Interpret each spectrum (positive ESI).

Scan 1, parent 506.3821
strong (>30%): 95.0855 [C7H11+] 81.0699 [C6H9+] 279.2318 [C18H31O2+] 67.0545 [C5H7+] 123.1168 [C9H15+] 137.1325 [C10H17+] 109.1013 [C8H13+]
medium (5-30%): 173.1325 [C13H17+] 187.1481 [C14H19+] 147.1165 [C11H15+]
What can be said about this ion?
Ion formula C30H52NO5+; adduct and structure open. Retention time: 475 s.

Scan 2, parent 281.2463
strong (>30%): 57.0702 [C4H9+] 71.0855 [C5H11+] 81.0698 [C6H9+] 141.1272 [C9H17O+ (loss of C9H16O)] 67.0543 [C5H7+] 95.0854 [C7H11+ (loss of C11H22O2)] 107.0855 [C8H11+ (loss of C10H22O2)] 123.1167 [C9H15+ (loss of C9H18O2)] 69.0700 [C5H9+] 83.0855 [C6H11+ (loss of C12H22O2)]
What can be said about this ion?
Ion formula C18H33O2+; adduct and structure open. Class: Fatty Acyls. Retention time: 474 s.

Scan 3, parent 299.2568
strong (>30%): 141.1272 [C9H17O+ (loss of C9H18O2)] 81.0698 [C6H9+] 57.0702 [C4H9+] 71.0855 [C5H11+] 97.1011 [C7H13+] 83.0854 [C6H11+] 123.1167 [C9H15+ (loss of C9H20O3)] 69.0699 [C5H9+] 95.0854 [C7H11+] 109.1011 [C8H13+ (loss of C10H22O3)]
Annotation?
Ion formula C18H35O3+; adduct and structure open. Class: Fatty Acyls. Retention time: 473 s.

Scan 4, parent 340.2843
strong (>30%): 340.2841 [precursor] 60.0446 [C2H6NO+] 298.2738 [C18H36NO2+ (loss of C2H2O)]
medium (5-30%): 83.0855 [C6H11+] 97.1011 [C7H13+] 280.2633 [C18H34NO+ (loss of C2H4O2)] 263.2365 [C18H31O+ (loss of C2H7NO2)] 69.0700 [C5H9+] 95.0855 [C7H11+] 142.1590 [C9H20N+ (loss of C11H18O3)]
What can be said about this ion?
Ion formula C20H38NO3+; adduct and structure open. Retention time: 479 s.

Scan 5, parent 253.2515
strong (>30%): 71.0856 [C5H11+ (loss of C12H22O)] 57.0702 [C4H9+ (loss of C13H24O)] 141.1273 [C9H17O+ (loss of C8H16)] 81.0699 [C6H9+ (loss of C11H24O)] 123.1167 [C9H15+ (loss of C8H18O)] 95.0855 [C7H11+ (loss of C10H22O)] 109.1011 [C8H13+ (loss of C9H20O)] 67.0544 [C5H7+ (loss of C12H26O)]
medium (5-30%): 97.1011 [C7H13+ (loss of C10H20O)] 69.0700 [C5H9+ (loss of C12H24O)]
Best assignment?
Ion formula C17H33O+; adduct and structure open. Class: Fatty Acyls. Retention time: 473 s.

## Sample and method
Source: Nasua nasua
Mass spectrometer: Q Exactive
Method: LC-MS/MS, Q Exactive, DDA
Extract: 50% methanol
Material: feces
Title: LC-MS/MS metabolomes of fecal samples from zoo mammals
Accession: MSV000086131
